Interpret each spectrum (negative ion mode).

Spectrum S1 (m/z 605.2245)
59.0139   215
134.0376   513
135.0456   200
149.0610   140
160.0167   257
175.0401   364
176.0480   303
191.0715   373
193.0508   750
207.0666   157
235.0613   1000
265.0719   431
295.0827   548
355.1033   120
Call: C30H37O13-; most likely C30H38O13 as [M-H]-. No structure assigned. CE 27.5.
Fragment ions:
  355.1033 C16H19O9-
  295.0827 C14H15O7-
  265.0719 C13H13O6-
  235.0613 C12H11O5-
  207.0666 C11H11O4-
  193.0508 C10H9O4-
  191.0715 C11H11O3-
  176.0480 C10H8O3-•
  175.0401 C10H7O3-
  149.0610 C9H9O2-
  135.0456 C8H7O2-
  134.0376 C8H6O2-•
  59.0139 C2H3O2-

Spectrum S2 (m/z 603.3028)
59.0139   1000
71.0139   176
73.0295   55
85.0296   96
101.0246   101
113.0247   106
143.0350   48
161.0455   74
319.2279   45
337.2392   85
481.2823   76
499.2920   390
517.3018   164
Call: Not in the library, but it fragments like a known compound (C=C1C(OC2OC(CO)C(O)C(O)C2O)CC2C(C)(C)C(O)CCC2(C)C1CCC(C)=CCOC(=O)CC(=O)O) offset by +34.0055 = +H2O2. Likely C29H48O13, observed as [M-H]-. Likely change: two hydroxyls across a double bond. Treat the relationship as a lead only. CE 27.5.
Fragment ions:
  517.3018 C26H45O10- loss of C3H2O3
  499.2920 C26H43O9- loss of C3H4O4
  161.0455 C6H9O5-
  143.0350 C6H7O4-
  113.0247 C5H5O3-
  101.0246 C4H5O3-
  85.0296 C4H5O2-
  73.0295 C3H5O2-
  71.0139 C3H3O2-
  59.0139 C2H3O2-

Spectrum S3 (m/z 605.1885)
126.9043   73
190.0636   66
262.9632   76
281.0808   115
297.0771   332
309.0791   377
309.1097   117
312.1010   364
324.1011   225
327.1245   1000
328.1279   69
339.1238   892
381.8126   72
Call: C29H33O14-; most likely C29H34O14 as [M-H]-. No structure assigned. CE 27.5.
Fragment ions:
  339.1238 C20H19O5-
  327.1245 C19H19O5-
  324.1011 C19H16O5-•
  312.1010 C18H16O5-•
  297.0771 C17H13O5-

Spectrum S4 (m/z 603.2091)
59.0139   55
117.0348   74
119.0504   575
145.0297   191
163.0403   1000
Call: The ion is C30H35O13-. CE 27.5.
Fragment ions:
  163.0403 C9H7O3-
  145.0297 C9H5O2-
  119.0504 C8H7O-
  117.0348 C8H5O-
  59.0139 C2H3O2-

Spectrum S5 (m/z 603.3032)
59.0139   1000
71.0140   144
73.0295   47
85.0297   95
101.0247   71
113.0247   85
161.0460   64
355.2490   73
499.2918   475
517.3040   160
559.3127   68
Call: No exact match. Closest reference: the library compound, C=C1C(OC2OC(CO)C(O)C(O)C2O)CC2C(C)(C)C(O)CCC2(C)C1CCC(C)=CCOC(=O)CC(=O)O ([M-H]- 569.2967), shifted by +34.0055 (+H2O2). So [M-H]- of C29H48O13. Reads as two hydroxyls across a double bond. The scaffold is a hypothesis. CE 27.5.
Fragment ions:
  559.3127 C28H47O11- loss of CO2
  517.3040 C26H45O10- loss of C3H2O3
  499.2918 C26H43O9- loss of C3H4O4
  161.0460 C6H9O5-
  113.0247 C5H5O3-
  101.0247 C4H5O3-
  85.0297 C4H5O2-
  73.0295 C3H5O2-
  71.0140 C3H3O2-
  59.0139 C2H3O2-

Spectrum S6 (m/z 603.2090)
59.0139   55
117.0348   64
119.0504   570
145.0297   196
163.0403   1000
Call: The ion is C30H35O13-. CE 27.5.
Fragment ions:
  163.0403 C9H7O3-
  145.0297 C9H5O2-
  119.0504 C8H7O-
  117.0348 C8H5O-
  59.0139 C2H3O2-

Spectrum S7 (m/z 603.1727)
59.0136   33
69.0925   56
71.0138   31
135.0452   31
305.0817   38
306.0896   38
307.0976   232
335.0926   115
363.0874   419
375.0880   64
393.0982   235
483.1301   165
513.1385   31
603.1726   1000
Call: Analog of 5,7-dihydroxy-2-phenyl-6,8-bis[3,4,5-trihydroxy-6-(hydroxymethyl)oxan-2-yl]chromen-4-one (O=c1cc(-c2ccccc2)oc2c(C3OC(CO)C(O)C(O)C3O)c(O)c(C3OC(CO)C(O)C(O)C3O)c(O)c12); mass difference +26.0157, +C2H2. That gives C29H32O14 ([M-H]-). Suggests C2H2 more (two carbons and a double bond). The link is tentative. CE 27.5.
Fragment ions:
  603.1726 C29H31O14- precursor
  483.1301 C25H23O10- loss of C4H8O4
  393.0982 C22H17O7-
  375.0880 C22H15O6-
  363.0874 C21H15O6-
  335.0926 C20H15O5-
  307.0976 C19H15O4-
  305.0817 C19H13O4-
  135.0452 C8H7O2-
  71.0138 C3H3O2-

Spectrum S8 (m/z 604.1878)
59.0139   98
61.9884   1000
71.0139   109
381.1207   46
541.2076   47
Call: Precursor ion composition C25H34NO16-; no structure assigned. CE 27.5.
Fragment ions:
  381.1207 C18H21O9-
  71.0139 C3H3O2-
  59.0139 C2H3O2-

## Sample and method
Source given for the study: Scutellaria barbata
Instrument: Q Exactive
Data set: Reference metabolome of Scutellaria barbata, several tissues, redundant spectra removed
